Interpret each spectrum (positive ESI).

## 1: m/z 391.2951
- 58.0657	4.4 = C3H8N+
- 89.0599	1.2
- 130.0288	2.2
- 148.0393	3.3
- 149.0232	9.9 = C8H5O3+
- 160.0391	64.4 = C9H6NO2+
- 188.0703	63.7 = C11H10NO2+
- 198.2223	1.6
- 206.0809	100.0 = C11H12NO3+
- 212.2372	1.1
- 226.2526	21.9 = C15H32N+
- 243.2793	16.1 = C15H35N2+
- 373.2848	15.1 = C23H37N2O2+ (loss of H2O)
- 374.2681	3.3
- 391.2947	47.9 = C23H39N2O3+ (precursor)
Call: Likely formula C23H38N2O3 ([M+H]+, ion C23H39N2O3+). Class: Benzene and substituted derivatives. It comes off at 4.2 min.
Chance of each structure for C23H38N2O3 [M+H]+: CCCCCCCCCCCCNCCCNC(=O)c1ccccc1C(=O)O (in silico) (17%) | not listed (83%)

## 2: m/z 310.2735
- 60.0449	16.6 = C2H6NO+
- 67.0548	14.1 = C5H7+
- 68.9609	5.7
- 69.0703	6.8 = C5H9+
- 74.0605	14.6 = C3H8NO+
- 79.0546	13.2 = C6H7+
- 81.0702	9.4 = C6H9+
- 83.0856	6.9 = C6H11+
- 91.0543	6.6 = C7H7+
- 93.0703	16.6 = C7H9+
- 94.0652	10.3 = C6H8N+
- 95.0860	11.2 = C7H11+
- 124.0755	14.9 = C7H10NO+
- 240.2770	5.1
- 262.2508	8.4
- 274.2516	13.3
- 292.2630	100.0 = C19H34NO+ (loss of H2O)
- 310.2753	48.3 = C19H36NO2+ (precursor)
Call: The ion is C19H36NO2+. It comes off at 4.2 min.

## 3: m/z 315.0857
- 72.0447	1.5
- 86.0605	18.6
- 130.0861	1.2
- 136.0153	2.9
- 154.0259	5.1 = C7H6O4+•
- 164.0103	2.7
- 182.0208	31.2 = C8H6O5+•
- 197.0445	8.2 = C9H9O5+
- 200.0313	37.5 = C8H8O6+•
- 200.1429	2.0
- 223.9506	1.2
- 226.2523	2.5
- 254.0572	1.3
- 254.2467	3.1
- 271.2741	3.7
- 282.0520	6.5 = C16H10O5+•
- 300.0630	9.6 = C16H12O6+•
- 315.0859	100.0 = C17H15O6+ (precursor)
Call: Likely formula C17H14O6 ([M+H]+, ion C17H15O6+). It comes off at 4.2 min.

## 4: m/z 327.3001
- 58.0658	25.7 = C3H8N+
- 70.0655	2.1
- 88.0760	13.8 = C4H10NO+
- 116.0707	53.0 = C5H10NO2+
- 130.0862	100.0 = C6H12NO2+
- 144.1019	3.5
- 198.2214	25.0 = C13H28N+
- 212.2370	33.6 = C14H30N+
- 219.1331	3.8
- 224.2369	2.0
- 327.2986	3.9 = C19H39N2O2+ (precursor)
Call: The ion is C19H39N2O2+. It comes off at 4.3 min.

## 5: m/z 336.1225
- 103.0545	54.6 = C8H7+
- 123.0442	4.4 = C7H7O2+
- 131.0491	21.4 = C9H7O+
- 146.0601	8.3 = C9H8NO+
- 149.0599	5.2 = C9H9O2+
- 151.0863	4.7
- 159.0439	100.0 = C10H7O2+
- 160.0755	9.0 = C10H10NO+
- 177.0781	28.5 = C10H11NO2+•
- 214.2527	4.9
- 219.7794	5.4
- 224.2373	11.3
- 244.1119	3.9
- 272.1069	5.7 = C19H14NO+ (loss of CH2O2 + H2O)
- 290.1163	3.5
- 300.1003	3.5
- 318.1130	6.2 = C20H16NO3+ (loss of H2O)
- 336.1224	6.5 = C20H18NO4+ (precursor)
Call: Tentative composition C20H18NO4+. It comes off at 4.3 min.

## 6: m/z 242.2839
- 57.0705	14.5 = C4H9+
- 71.0861	12.6 = C5H11+
- 105.0335	1.9
- 130.1590	7.4 = C8H20N+
- 151.0627	1.0
- 164.1072	0.5
- 210.0556	1.2
- 218.0711	1.1
- 218.0972	3.1
- 242.2839	100.0 = C16H36N+ (precursor)
Call: The ion is C16H36N+. Class: Organonitrogen compounds. It comes off at 4.3 min.

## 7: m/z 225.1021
- 169.0756	3.8 = C11H9N2+ (loss of C3H4O)
- 179.0603	1.9 = C12H7N2+ (loss of C2H6O)
- 185.0705	0.6
- 206.0839	5.1 = C14H10N2+•
- 207.0570	4.7
- 207.0913	21.0 = C14H11N2+ (loss of H2O)
- 219.1996	1.1
- 225.1019	100.0 = C14H13N2O+ (precursor)
Call: The ion is C14H13N2O+. It comes off at 4.3 min.

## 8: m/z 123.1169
- 55.0191	2.2
- 55.0548	4.0 = C4H7+ (loss of C5H8)
- 57.0703	7.7 = C4H9+ (loss of C5H6)
- 57.0733	2.1
- 67.0549	14.4 = C5H7+ (loss of C4H8)
- 69.0704	4.3 = C5H9+ (loss of C4H6)
- 70.0396	1.9
- 79.0547	11.8 = C6H7+ (loss of C3H8)
- 81.0703	100.0 = C6H9+ (loss of C3H6)
- 95.0493	11.5
- 95.0857	16.0 = C7H11+ (loss of C2H4)
- 100.0244	3.8
- 108.0568	2.3
- 118.0346	3.1
- 123.1169	34.5 = C9H15+ (precursor)
Call: The ion is C9H15+. It comes off at 4.3 min.

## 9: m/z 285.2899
- 57.0703	3.2
- 60.0450	12.7 = C2H6NO+
- 69.0703	4.0 = C5H9+
- 81.0701	4.3 = C6H9+
- 86.0966	3.3
- 95.0860	3.7
- 109.1013	4.3 = C8H13+
- 119.0858	4.2 = C9H11+
- 121.0282	10.6
- 135.1167	3.4
- 159.1160	3.2
- 189.1636	3.8
- 226.2527	100.0 = C15H32N+ (loss of C2H5NO)
- 268.2627	13.5 = C17H34NO+ (loss of NH3)
- 268.9757	4.4
- 270.0508	10.1
- 270.9763	4.1
- 285.2899	34.8 = C17H37N2O+ (precursor)
Call: Likely formula C17H36N2O ([M+H]+, ion C17H37N2O+). It comes off at 4.3 min.

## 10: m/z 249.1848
- 57.0705	5.1 = C4H9+
- 69.0703	5.9 = C5H9+
- 81.0700	7.6 = C6H9+
- 93.0699	9.7 = C7H9+
- 95.0860	12.5 = C7H11+
- 105.0703	12.3 = C8H9+
- 107.0855	11.2 = C8H11+
- 119.0854	28.1 = C9H11+
- 121.1009	9.2 = C9H13+
- 133.1012	29.5 = C10H13+
- 135.1166	14.4 = C10H15+
- 147.1166	16.8 = C11H15+
- 161.0958	6.8 = C11H13O+ (loss of C5H12O)
- 175.1479	9.2 = C13H19+ (loss of C3H6O2)
- 189.1636	100.0 = C14H21+ (loss of C2H4O2)
- 217.1572	9.6
- 226.0421	6.8
- 249.1842	12.5 = C16H25O2+ (precursor)
Call: The ion is C16H25O2+. It comes off at 4.3 min.

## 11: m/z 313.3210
- 57.0705	1.3
- 58.0658	1.9
- 72.0449	6.2 = C3H6NO+
- 100.0760	100.0 = C5H10NO+
- 226.2523	1.1
- 254.2846	1.7
- 268.2630	15.6 = C17H34NO+ (loss of C2H7N)
- 296.2932	4.4
- 313.3207	30.4 = C19H41N2O+ (precursor)
Call: Likely formula C19H40N2O ([M+H]+, ion C19H41N2O+). It comes off at 4.4 min.
Chance of each structure for C19H40N2O [M+H]+: CCCCCCCCCCCCCCNCCCNC(C)=O (in silico) (22%) | CCCCCCCCCCCCCNCCCCNC(C)=O (6%) | not listed (72%)

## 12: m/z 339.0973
- 62.9826	5.6
- 235.0846	12.0
- 237.0651	17.7 = C14H9N2O2+
- 249.0640	13.5 = C12H11NO5+•
- 264.0889	25.4 = C16H12N2O2+•
- 265.0603	77.0 = C15H9N2O3+ (loss of C3H6O2)
- 268.3340	4.6
- 279.0756	36.3 = C16H11N2O3+ (loss of C2H4O2)
- 280.0819	8.2
- 295.1072	80.5 = C17H15N2O3+ (loss of CO2)
- 307.0706	100.0 = C17H11N2O4+ (loss of CH4O)
- 325.0817	10.3 = C17H13N2O5+ (loss of CH2)
- 339.0947	6.6 = C18H15N2O5+ (precursor)
Call: Tentative composition C18H15N2O5+. It comes off at 4.4 min.

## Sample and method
Sample origin: Streptomyces sp.
Instrument: Q Exactive HF
Study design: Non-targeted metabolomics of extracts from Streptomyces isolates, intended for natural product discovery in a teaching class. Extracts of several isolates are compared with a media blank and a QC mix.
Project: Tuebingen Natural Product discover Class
